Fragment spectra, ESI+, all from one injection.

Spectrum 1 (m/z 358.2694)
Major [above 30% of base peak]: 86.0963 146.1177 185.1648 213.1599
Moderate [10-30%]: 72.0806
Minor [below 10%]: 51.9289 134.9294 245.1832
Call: Likely formula C18H35N3O4 ([M+H]+, ion C18H36N3O4+). Class: Polypeptides. (p = 0.99). tR 11.2 min.
Annotated peaks: 213.1599 C11H21N2O2+ loss of C7H15NO2; 185.1648 C10H21N2O+ loss of C8H15NO3; 146.1177 C7H16NO2+; 86.0963 C5H12N+; 72.0806 C4H10N+

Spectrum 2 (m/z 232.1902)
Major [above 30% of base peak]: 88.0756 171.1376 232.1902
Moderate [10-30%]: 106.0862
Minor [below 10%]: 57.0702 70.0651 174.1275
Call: Likely formula C12H25NO3 ([M+H]+, ion C12H26NO3+). Class: Fatty Acyls. (p = 1.00). tR 11.6 min.
Ranked candidates for C12H25NO3 [M+H]+: N,N-bis(2-hydroxyethyl)octanamide, CCCCCCCC(=O)N(CCO)CCO, p=0.41; 2-(2-hydroxyethylamino)ethyl octanoate, CCCCCCCC(=O)OCCNCCO, p=0.20; none of these, p=0.39
Annotated peaks: 232.1902 precursor; 171.1376 C10H19O2+ loss of C2H7NO; 106.0862 C4H12NO2+ loss of C8H14O; 88.0756 C4H10NO+ loss of C8H16O2; 70.0651 C4H8N+ loss of C8H18O3

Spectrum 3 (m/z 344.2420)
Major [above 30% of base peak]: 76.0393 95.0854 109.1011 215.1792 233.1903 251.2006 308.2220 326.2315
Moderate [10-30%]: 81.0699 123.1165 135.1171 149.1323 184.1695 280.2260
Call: Likely formula C18H33NO5 ([M+H]+, ion C18H34NO5+). Class: Carboxylic acids and derivatives. (p = 0.95). tR 10.9 min.
Ranked candidates for C18H33NO5 [M+H]+: O=C(O)CNC(=O)CCCCCCCCC(=O)CCCCCCO (in silico), p=0.09; 16-(carboxymethylamino)-16-oxohexadecanoic acid, O=C(O)CCCCCCCCCCCCCCC(=O)NCC(=O)O (in silico), p=0.03; none of these, p=0.88
Annotated peaks: 326.2315 C18H32NO4+ loss of H2O; 308.2220 C18H30NO3+ loss of 2 H2O; 280.2260 C17H30NO2+ loss of CH2O2 + H2O; 251.2006 C16H27O2+ loss of C2H7NO3; 233.1903 C16H25O+ loss of C2H9NO4; 215.1792 C16H23+ loss of C2H11NO5; 184.1695 C11H22NO+ loss of C7H12O4; 149.1323 C11H17+ loss of C7H17NO5; 135.1171 C10H15+; 123.1165 C9H15+; 109.1011 C8H13+; 95.0854 C7H11+; 81.0699 C6H9+; 76.0393 C2H6NO2+

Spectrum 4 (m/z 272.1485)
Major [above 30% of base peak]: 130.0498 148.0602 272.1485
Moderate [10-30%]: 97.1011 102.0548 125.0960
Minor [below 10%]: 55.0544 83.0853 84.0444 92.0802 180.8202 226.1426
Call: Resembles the [M+H-H2O]+ spectrum of 3-hydroxylauroyl glutamic acid (CCCCCCCCCC(O)CC(=O)NC(CCC(=O)O)C(=O)O, m/z 328.2118); the precursor differs by -C4H8. (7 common, 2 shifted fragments) That gives C13H22NO5+. The link is tentative. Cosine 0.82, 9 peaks. tR 11.8 min.
Annotated peaks: 272.1485 precursor; 226.1426 C12H20NO3+ loss of CH2O2; 148.0602 C5H10NO4+ loss of C8H12O; 130.0498 C5H8NO3+ loss of C8H14O2; 125.0960 C8H13O+ loss of C5H9NO4; 102.0548 C4H8NO2+ loss of C9H14O3; 97.1011 C7H13+ loss of C6H9NO5; 84.0444 C4H6NO+ loss of C9H16O4; 83.0853 C6H11+ loss of C7H11NO5; 55.0544 C4H7+

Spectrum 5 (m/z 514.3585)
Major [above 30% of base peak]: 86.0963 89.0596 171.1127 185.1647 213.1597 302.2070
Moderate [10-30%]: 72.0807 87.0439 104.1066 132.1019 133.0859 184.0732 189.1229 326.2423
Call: Likely formula C25H47N5O6 ([M+H]+, ion C25H48N5O6+). (p = 0.94). tR 10.9 min.
Annotated peaks: 326.2423 C17H32N3O3+ loss of C8H16N2O3; 302.2070 C14H28N3O4+; 213.1597 C11H21N2O2+; 189.1229 C8H17N2O3+; 185.1647 C10H21N2O+; 171.1127 C8H15N2O2+; 132.1019 C6H14NO2+; 104.1066 C5H14NO+; 87.0439 C4H7O2+; 86.0963 C5H12N+; 72.0807 C4H10N+

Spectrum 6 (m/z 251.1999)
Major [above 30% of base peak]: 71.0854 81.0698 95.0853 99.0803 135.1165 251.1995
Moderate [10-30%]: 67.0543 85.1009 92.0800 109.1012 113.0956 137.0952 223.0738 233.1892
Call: Ion formula C16H27O2+; adduct and structure open. (p = 1.00). tR 12.8 min.
Annotated peaks: 251.1995 precursor; 233.1892 C16H25O+ loss of H2O; 137.0952 C9H13O+ loss of C7H14O; 135.1165 C10H15+ loss of C6H12O2; 113.0956 C7H13O+ loss of C9H14O; 109.1012 C8H13+ loss of C8H14O2; 99.0803 C6H11O+ loss of C10H16O; 95.0853 C7H11+ loss of C9H16O2; 85.1009 C6H13+ loss of C10H14O2; 81.0698 C6H9+ loss of C10H18O2; 71.0854 C5H11+ loss of C11H16O2; 67.0543 C5H7+ loss of C11H20O2

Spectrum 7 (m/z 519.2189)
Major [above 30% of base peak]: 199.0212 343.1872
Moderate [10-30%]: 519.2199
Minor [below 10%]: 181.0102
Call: Likely formula C25H36O10 ([M+Na]+, ion C25H36NaO10+). (p = 0.92). tR 11.3 min.
Annotated peaks: 519.2199 precursor; 343.1872 C19H28NaO4+ loss of C6H8O6; 199.0212 C6H8NaO6+

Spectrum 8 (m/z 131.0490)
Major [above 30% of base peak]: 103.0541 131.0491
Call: Ion formula C9H7O+; adduct and structure open. (p = 0.99). tR 11.0 min.
Ranked candidates for C9H8O2 [M+H-H2O]+: Cinnamic acid, O=C(O)C=Cc1ccccc1, p=0.37; none of these, p=0.63
Annotated peaks: 131.0491 precursor; 103.0541 C8H7+ loss of CO

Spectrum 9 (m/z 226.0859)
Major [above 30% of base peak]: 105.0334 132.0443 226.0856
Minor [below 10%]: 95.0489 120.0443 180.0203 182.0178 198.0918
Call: Likely formula C14H11NO2 ([M+H]+, ion C14H12NO2+). (p = 0.78). tR 11.1 min.
Annotated peaks: 226.0856 precursor; 198.0918 C13H12NO+ loss of CO; 132.0443 C8H6NO+ loss of C6H6O; 120.0443 C7H6NO+ loss of C7H6O; 105.0334 C7H5O+ loss of C7H7NO; 95.0489 C6H7O+ loss of C8H5NO

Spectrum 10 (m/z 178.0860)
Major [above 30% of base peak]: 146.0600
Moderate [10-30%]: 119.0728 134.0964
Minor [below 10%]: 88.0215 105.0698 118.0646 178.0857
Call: Likely formula C10H11NO2 ([M+H]+, ion C10H12NO2+). (p = 0.87). tR 11.7 min.
Ranked candidates for C10H11NO2 [M+H]+: methyl 2,3-dihydroindole-1-carboxylate, COC(=O)N1CCc2ccccc21, p=0.41; 4-methoxy-3,4-dihydro-2H-isoquinolin-1-one, COC1CNC(=O)c2ccccc21, p=0.03; none of these, p=0.56
Annotated peaks: 178.0857 precursor; 146.0600 C9H8NO+ loss of CH4O; 134.0964 C9H12N+ loss of CO2; 119.0728 C8H9N+•; 118.0646 C8H8N+ loss of C2H4O2; 105.0698 C8H9+ loss of C2H3NO2

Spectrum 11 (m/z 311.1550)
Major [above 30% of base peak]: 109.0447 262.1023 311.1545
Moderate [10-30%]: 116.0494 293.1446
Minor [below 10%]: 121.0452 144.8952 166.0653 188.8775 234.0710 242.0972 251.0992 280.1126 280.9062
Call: Best structure, with high confidence: N-desmethyl-citalopram, CNCCCC1(c2ccc(F)cc2)OCc2cc(C#N)ccc21 (C19H19FN2O, [M+H]+). Class: Benzene and substituted derivatives. (p = 0.95). tR 11.7 min.
Ranked candidates for C19H19FN2O [M+H]+: N-desmethyl-citalopram, CNCCCC1(c2ccc(F)cc2)OCc2cc(C#N)ccc21, p=0.95; none of these, p=0.05
Annotated peaks: 311.1545 precursor; 293.1446 C19H18FN2+ loss of H2O; 280.1126 C18H15FNO+ loss of CH5N; 262.1023 C18H13FN+ loss of CH7NO; 234.0710 C16H9FN+ loss of C3H11NO; 116.0494 C8H6N+ loss of C11H14FNO; 109.0447 C7H6F+ fluorobenzyl

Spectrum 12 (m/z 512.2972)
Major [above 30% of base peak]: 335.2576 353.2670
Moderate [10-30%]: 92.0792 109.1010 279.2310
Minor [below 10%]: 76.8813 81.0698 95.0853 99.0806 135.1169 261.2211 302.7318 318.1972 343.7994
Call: Ion formula C23H47NO9P+; adduct and structure open. Class: Glycerophospholipids. (p = 0.91). tR 11.9 min.
Annotated peaks: 353.2670 C21H37O4+ loss of C2H10NO5P; 335.2576 C21H35O3+ loss of C2H12NO6P; 279.2310 C18H31O2+; 261.2211 C18H29O+; 135.1169 C10H15+; 109.1010 C8H13+; 99.0806 C6H11O+; 95.0853 C7H11+; 81.0698 C6H9+

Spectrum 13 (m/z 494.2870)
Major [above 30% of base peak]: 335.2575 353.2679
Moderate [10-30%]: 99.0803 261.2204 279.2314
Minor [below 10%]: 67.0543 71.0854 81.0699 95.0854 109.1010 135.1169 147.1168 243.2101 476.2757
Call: Ion formula C23H45NO8P+; adduct and structure open. Class: Glycerophospholipids. (p = 0.99). tR 12.3 min.
Annotated peaks: 476.2757 C23H43NO7P+ loss of H2O; 353.2679 C21H37O4+ loss of C2H8NO4P; 335.2575 C21H35O3+ loss of C2H10NO5P; 279.2314 C18H31O2+; 261.2204 C18H29O+; 243.2101 C18H27+; 147.1168 C11H15+; 135.1169 C10H15+; 109.1010 C8H13+; 99.0803 C6H11O+; 95.0854 C7H11+; 81.0699 C6H9+; 71.0854 C5H11+; 67.0543 C5H7+

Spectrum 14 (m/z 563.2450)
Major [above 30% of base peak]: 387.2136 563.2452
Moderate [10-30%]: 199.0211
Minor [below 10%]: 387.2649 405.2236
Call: Likely formula C27H40O11 ([M+Na]+, ion C27H40NaO11+). (p = 0.97). tR 11.8 min.
Ranked candidates for C27H40O11 [M+Na]+: Tetrahydroaldosterone-3-glucuronide, CC12CCC(OC3OC(C(=O)O)C(O)C(O)C3O)CC1CCC1C2C2CC3(C(O)O2)C(C(=O)CO)CCC13, p=0.16; CC12CCC(O)CC1CCC1C2C(=O)CC2(C)C1CCC2(O)C(=O)COC1OC(C(=O)O)C(O)C(O)C1O, p=0.12; none of these, p=0.72
Annotated peaks: 563.2452 precursor; 405.2236 C21H34NaO6+ loss of C6H6O5; 387.2136 C21H32NaO5+ loss of C6H8O6; 199.0211 C6H8NaO6+

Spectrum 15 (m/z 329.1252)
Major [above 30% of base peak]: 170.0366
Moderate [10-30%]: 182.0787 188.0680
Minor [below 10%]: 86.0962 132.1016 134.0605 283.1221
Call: Likely formula C15H21ClN2O4 ([M+H]+, ion C15H22ClN2O4+). Class: Carboxylic acids and derivatives. (p = 0.97). tR 11.2 min.
Ranked candidates for C15H21ClN2O4 [M+H]+: CC(C)CC(NC(=O)C(N)Cc1ccc(O)c(Cl)c1)C(=O)O (in silico), p=0.06; CCC(C)C(NC(=O)C(N)Cc1ccc(O)c(Cl)c1)C(=O)O (in silico), p=0.05; none of these, p=0.89
Annotated peaks: 170.0366 C8H9ClNO+ loss of C7H13NO3; 134.0605 C8H8NO+ loss of C7H14ClNO3; 132.1016 C6H14NO2+ loss of C9H8ClNO2; 86.0962 C5H12N+

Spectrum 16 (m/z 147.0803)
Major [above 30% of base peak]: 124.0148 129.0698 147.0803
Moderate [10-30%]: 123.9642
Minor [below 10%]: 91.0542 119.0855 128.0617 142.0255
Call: Ion formula C10H11O+; adduct and structure open. (p = 1.00). tR 12.2 min.
Ranked candidates for C10H10O [M+H]+: 2-Tetralone, O=C1CCc2ccccc2C1, p=0.15; none of these, p=0.85
Annotated peaks: 147.0803 precursor; 129.0698 C10H9+ loss of H2O; 119.0855 C9H11+ loss of CO; 91.0542 C7H7+ loss of C3H4O

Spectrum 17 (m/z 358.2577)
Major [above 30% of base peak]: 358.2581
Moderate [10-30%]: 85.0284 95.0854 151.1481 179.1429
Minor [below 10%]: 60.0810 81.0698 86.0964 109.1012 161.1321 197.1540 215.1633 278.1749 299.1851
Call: Lipid: CAR 12:1;O (C19H35NO5, [M+H]+). tR 12.3 min.
Annotated peaks: 358.2581 precursor; 299.1851 C16H27O5+ loss of C3H9N; 278.1749 C16H24NO3+ loss of C3H12O2; 215.1633 C12H23O3+ loss of C7H13NO2; 197.1540 C12H21O2+ loss of C7H15NO3; 179.1429 C12H19O+ loss of C7H17NO4; 161.1321 C12H17+ loss of C7H19NO5; 151.1481 C11H19+; 109.1012 C8H13+; 95.0854 C7H11+; 86.0964 C5H12N+; 85.0284 C4H5O2+; 81.0698 C6H9+; 60.0810 C3H10N+

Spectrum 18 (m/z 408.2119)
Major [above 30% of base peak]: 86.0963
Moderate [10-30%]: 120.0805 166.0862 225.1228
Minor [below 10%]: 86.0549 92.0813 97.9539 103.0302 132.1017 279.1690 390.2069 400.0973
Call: Likely formula C20H29N3O6 ([M+H]+, ion C20H30N3O6+). Class: Carboxylic acids and derivatives. (p = 0.95). tR 11.4 min.
Ranked candidates for C20H29N3O6 [M+H]+: CC(C)CC(NC(=O)CCC(N)C(=O)O)C(=O)NC(Cc1ccccc1)C(=O)O (in silico), p=0.20; CCC(C)C(NC(=O)CCC(N)C(=O)O)C(=O)NC(Cc1ccccc1)C(=O)O, p=0.12; none of these, p=0.68
Annotated peaks: 279.1690 C15H23N2O3+ loss of C5H7NO3; 225.1228 C11H17N2O3+ loss of C9H13NO3; 166.0862 C9H12NO2+; 132.1017 C6H14NO2+; 120.0805 C8H10N+; 86.0963 C5H12N+

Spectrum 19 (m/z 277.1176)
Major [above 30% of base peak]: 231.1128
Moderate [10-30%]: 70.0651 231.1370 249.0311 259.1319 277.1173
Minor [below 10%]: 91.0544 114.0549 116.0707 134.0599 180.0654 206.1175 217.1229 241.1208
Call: Likely formula C14H16N2O4 ([M+H]+, ion C14H17N2O4+). Class: Carboxylic acids and derivatives. (p = 0.95). tR 11.8 min.
Ranked candidates for C14H16N2O4 [M+H]+: Cc1ccc(NC(=O)C(=O)N2CCCC2C(=O)O)cc1, p=0.29; O=C(NCc1ccccc1)C(=O)N1CCCC1C(=O)O (in silico), p=0.03; none of these, p=0.68
Annotated peaks: 277.1173 precursor; 231.1128 C13H15N2O2+ loss of CH2O2; 206.1175 C12H16NO2+ loss of C2HNO2; 180.0654 C9H10NO3+ loss of C5H7NO; 116.0707 C5H10NO2+ loss of C9H7NO2; 114.0549 C5H8NO2+ loss of C9H9NO2; 91.0544 C7H7+ loss of C7H10N2O4; 70.0651 C4H8N+

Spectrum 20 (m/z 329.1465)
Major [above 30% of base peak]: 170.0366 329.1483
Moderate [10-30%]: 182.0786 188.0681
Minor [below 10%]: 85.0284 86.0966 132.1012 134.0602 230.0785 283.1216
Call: Ion formula C16H22N2NaO4+; adduct and structure open. This ion alone may not settle the call. (p = 0.91). tR 11.2 min.
Annotated peaks: 329.1483 precursor; 230.0785 C11H13NNaO3+ loss of C5H9NO; 188.0681 C9H11NNaO2+ loss of C7H11NO2; 182.0786 C7H13NNaO3+ loss of C9H9NO; 170.0366 C11H6O2+•; 134.0602 C8H8NO+ loss of C8H14NNaO3; 132.1012 C6H14NO2+ loss of C10H8NNaO2; 86.0966 C5H12N+; 85.0284 C4H5O2+

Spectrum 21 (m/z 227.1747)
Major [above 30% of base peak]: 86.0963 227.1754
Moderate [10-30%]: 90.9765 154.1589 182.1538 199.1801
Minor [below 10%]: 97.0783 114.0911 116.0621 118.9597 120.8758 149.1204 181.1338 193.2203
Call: Likely formula C12H22N2O2 ([M+H]+, ion C12H23N2O2+). Class: Carboxylic acids and derivatives. (p = 0.95). tR 11.7 min.
Ranked candidates for C12H22N2O2 [M+H]+: Cyclo(L-leucyl-leucyl), CC(C)CC1NC(=O)C(CC(C)C)NC1=O, p=0.51; Cyclo-(Leu-Ile), CCC(C)C1N=C(O)C(CC(C)C)N=C1O, p=0.04; none of these, p=0.45
Annotated peaks: 227.1754 precursor; 199.1801 C11H23N2O+ loss of CO; 182.1538 C11H20NO+ loss of CH3NO; 181.1338 C10H17N2O+ loss of C2H6O; 154.1589 C10H20N+ loss of C2H3NO2; 114.0911 C6H12NO+ loss of C6H11NO; 86.0963 C5H12N+ loss of C7H11NO2

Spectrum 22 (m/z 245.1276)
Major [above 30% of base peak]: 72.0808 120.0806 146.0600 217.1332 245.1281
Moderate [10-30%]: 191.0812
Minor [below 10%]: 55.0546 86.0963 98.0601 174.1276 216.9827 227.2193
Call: Ion formula C14H17N2O2+; adduct and structure open. (p = 0.99). tR 12.9 min.
Annotated peaks: 245.1281 precursor; 217.1332 C13H17N2O+ loss of CO; 191.0812 C10H11N2O2+ loss of C4H6; 174.1276 C12H16N+ loss of C2HNO2; 146.0600 C9H8NO+ loss of C5H9NO; 120.0806 C8H10N+ loss of C6H7NO2; 98.0601 C5H8NO+ loss of C9H9NO; 72.0808 C4H10N+ loss of C10H7NO2; 55.0546 C4H7+ loss of C10H10N2O2

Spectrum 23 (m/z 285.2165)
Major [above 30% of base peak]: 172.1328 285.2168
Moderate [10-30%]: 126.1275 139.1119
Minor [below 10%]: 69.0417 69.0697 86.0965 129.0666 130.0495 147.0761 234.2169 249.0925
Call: Likely formula C15H28N2O3 ([M+H]+, ion C15H29N2O3+). Class: Carboxylic acids and derivatives. (p = 0.90). tR 10.9 min.
Annotated peaks: 285.2168 precursor; 172.1328 C9H18NO2+ loss of C6H11NO; 147.0761 C5H11N2O3+ loss of C10H18; 139.1119 C9H15O+ loss of C6H14N2O2; 130.0495 C5H8NO3+ loss of C10H21N; 129.0666 C5H9N2O2+ loss of C10H20O; 126.1275 C8H16N+ loss of C7H13NO3; 86.0965 C5H12N+ loss of C10H17NO3; 69.0697 C5H9+

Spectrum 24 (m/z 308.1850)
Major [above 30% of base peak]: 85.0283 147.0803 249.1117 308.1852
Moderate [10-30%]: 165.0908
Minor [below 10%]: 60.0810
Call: Ion formula C17H26NO4+; adduct and structure open. (p = 1.00). tR 11.5 min.
Annotated peaks: 308.1852 precursor; 249.1117 C14H17O4+ loss of C3H9N; 165.0908 C10H13O2+ loss of C7H13NO2; 147.0803 C10H11O+ loss of C7H15NO3; 85.0283 C4H5O2+; 60.0810 C3H10N+

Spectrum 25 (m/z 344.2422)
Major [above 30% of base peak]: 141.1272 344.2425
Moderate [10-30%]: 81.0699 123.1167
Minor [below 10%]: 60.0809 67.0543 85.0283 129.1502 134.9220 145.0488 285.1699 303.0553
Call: Likely formula C18H33NO5 ([M+H]+, ion C18H34NO5+). (p = 0.85). tR 12.2 min.
Annotated peaks: 344.2425 precursor; 285.1699 C15H25O5+ loss of C3H9N; 145.0488 C6H9O4+ loss of C12H25NO; 141.1272 C9H17O+; 123.1167 C9H15+; 85.0283 C4H5O2+; 81.0699 C6H9+; 67.0543 C5H7+; 60.0809 C3H10N+

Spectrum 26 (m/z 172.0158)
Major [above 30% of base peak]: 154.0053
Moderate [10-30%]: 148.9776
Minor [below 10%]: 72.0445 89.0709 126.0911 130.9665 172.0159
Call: Likely formula C7H6ClNO2 ([M+H]+, ion C7H7ClNO2+). Class: Benzene and substituted derivatives. (p = 0.99). tR 12.3 min.
Ranked candidates for C7H6ClNO2 [M+H]+: 2-amino-5-chlorobenzoic acid, Nc1ccc(Cl)cc1C(=O)O, p=0.22; 2-Amino-3-chlorobenzoic acid, Nc1c(Cl)cccc1C(=O)O, p=0.12; 2-Amino-4-chlorobenzoic acid, Nc1cc(Cl)ccc1C(=O)O, p=0.12; none of these, p=0.54
Annotated peaks: 172.0159 precursor; 154.0053 C7H5ClNO+ loss of H2O

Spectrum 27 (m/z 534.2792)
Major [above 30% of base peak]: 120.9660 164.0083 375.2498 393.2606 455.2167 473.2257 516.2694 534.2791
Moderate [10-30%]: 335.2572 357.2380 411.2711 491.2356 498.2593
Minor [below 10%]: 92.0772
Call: Likely formula C23H46NO9P ([M+Na]+, ion C23H46NNaO9P+). (p = 0.94). tR 11.6 min.
Annotated peaks: 534.2791 precursor; 516.2694 C23H44NNaO8P+ loss of H2O; 473.2257 C21H39NaO8P+ loss of C2H7NO; 411.2711 C21H40NaO6+ loss of C2H6NO3P; 393.2606 C21H38NaO5+ loss of C2H8NO4P; 335.2572 C21H35O3+ loss of C2H11NNaO6P; 164.0083 C2H8NNaO4P+

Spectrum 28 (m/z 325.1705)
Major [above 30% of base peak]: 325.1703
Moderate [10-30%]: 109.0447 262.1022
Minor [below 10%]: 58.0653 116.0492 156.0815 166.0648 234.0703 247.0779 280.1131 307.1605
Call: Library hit: Citalopram; C20H21FN2O; [M+H]+; c1cc(F)ccc1C1(CCCN(C)C)OCc2cc(C#N)ccc21. Belongs to Benzene and substituted derivatives. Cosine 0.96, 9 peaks. tR 11.9 min.
Annotated peaks: 325.1703 precursor; 307.1605 C20H20FN2+ loss of H2O; 280.1131 C18H15FNO+ loss of C2H7N; 262.1022 C18H13FN+ loss of C2H9NO; 166.0648 C12H8N+ loss of C8H14FNO; 116.0492 C8H6N+; 109.0447 C7H6F+ fluorobenzyl; 58.0653 C3H8N+ dimethyliminium

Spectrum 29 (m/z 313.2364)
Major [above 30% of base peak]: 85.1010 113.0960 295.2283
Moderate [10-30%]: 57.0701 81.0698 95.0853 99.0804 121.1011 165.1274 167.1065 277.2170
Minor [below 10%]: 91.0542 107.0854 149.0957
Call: Ion formula C18H33O4+; adduct and structure open. (p = 0.98). tR 12.8 min.
Ranked candidates for C18H32O4 [M+H]+: 10,12-dioxooctadecanoic acid, CCCCCCC(=O)CC(=O)CCCCCCCCC(=O)O, p=0.11; none of these, p=0.89
Annotated peaks: 167.1065 C10H15O2+ loss of C8H18O2; 165.1274 C11H17O+ loss of C7H16O3; 149.0957 C10H13O+ loss of C8H20O3; 121.1011 C9H13+ loss of C9H20O4; 113.0960 C7H13O+; 107.0854 C8H11+; 99.0804 C6H11O+; 95.0853 C7H11+; 91.0542 C7H7+; 85.1010 C6H13+; 81.0698 C6H9+; 57.0701 C4H9+

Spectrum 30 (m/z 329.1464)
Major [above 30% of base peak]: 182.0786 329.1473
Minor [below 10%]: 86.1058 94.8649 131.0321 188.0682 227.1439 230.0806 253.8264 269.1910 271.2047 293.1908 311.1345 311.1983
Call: Likely formula C16H22N2O4 ([M+Na]+, ion C16H22N2NaO4+). Class: Carboxylic acids and derivatives. (p = 0.98). tR 11.8 min.
Annotated peaks: 329.1473 precursor; 230.0806 C13H12NO3+ loss of C3H10NNaO; 188.0682 C9H11NNaO2+ loss of C7H11NO2; 182.0786 C7H13NNaO3+ loss of C9H9NO

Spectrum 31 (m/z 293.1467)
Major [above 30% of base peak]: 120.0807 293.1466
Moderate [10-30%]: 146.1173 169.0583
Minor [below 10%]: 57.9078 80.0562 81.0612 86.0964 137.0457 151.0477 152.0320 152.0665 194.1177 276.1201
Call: Likely formula C13H22N2O4 ([M+Na]+, ion C13H22N2NaO4+). Class: Carboxylic acids and derivatives. (p = 0.98). tR 11.0 min.
Annotated peaks: 293.1466 precursor; 276.1201 C13H19NNaO4+ loss of NH3; 194.1177 C11H16NO2+ loss of C2H6NNaO2; 169.0583 C5H10N2NaO3+ loss of C8H12O; 152.0320 C5H7NNaO3+ loss of C8H15NO; 151.0477 C5H8N2NaO2+ loss of C8H14O2; 146.1173 C7H16NO2+ loss of C6H6NNaO2; 120.0807 C8H10N+ loss of C5H12NNaO4; 86.0964 C5H12N+

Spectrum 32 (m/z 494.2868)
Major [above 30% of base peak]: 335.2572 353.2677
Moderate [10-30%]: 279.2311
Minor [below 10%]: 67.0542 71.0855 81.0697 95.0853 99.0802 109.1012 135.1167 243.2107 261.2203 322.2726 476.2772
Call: Ion formula C23H45NO8P+; adduct and structure open. Class: Glycerophospholipids. (p = 0.99). tR 11.6 min.
Annotated peaks: 476.2772 C23H43NO7P+ loss of H2O; 353.2677 C21H37O4+ loss of C2H8NO4P; 335.2572 C21H35O3+ loss of C2H10NO5P; 322.2726 C20H36NO2+ loss of C3H9O6P; 279.2311 C18H31O2+; 261.2203 C18H29O+; 243.2107 C18H27+; 135.1167 C10H15+; 109.1012 C8H13+; 99.0802 C6H11O+; 95.0853 C7H11+; 81.0697 C6H9+; 71.0855 C5H11+; 67.0542 C5H7+

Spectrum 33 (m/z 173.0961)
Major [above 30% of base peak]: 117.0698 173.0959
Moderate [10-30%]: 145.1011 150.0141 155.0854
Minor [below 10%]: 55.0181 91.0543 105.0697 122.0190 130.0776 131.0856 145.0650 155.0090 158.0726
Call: Ion formula C12H13O+; adduct and structure open. May be an in-source fragment. (p = 1.00). tR 12.3 min.
Annotated peaks: 173.0959 precursor; 158.0726 C11H10O+•; 155.0854 C12H11+ loss of H2O; 145.1011 C11H13+ loss of CO; 145.0650 C10H9O+ loss of C2H4; 131.0856 C10H11+ loss of C2H2O; 117.0698 C9H9+ loss of C3H4O; 105.0697 C8H9+ loss of C4H4O; 91.0543 C7H7+ loss of C5H6O; 55.0181 C3H3O+ loss of C9H10

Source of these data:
Species: Homo sapiens
Method: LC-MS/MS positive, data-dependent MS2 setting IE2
Material: vaginal fluid
Project: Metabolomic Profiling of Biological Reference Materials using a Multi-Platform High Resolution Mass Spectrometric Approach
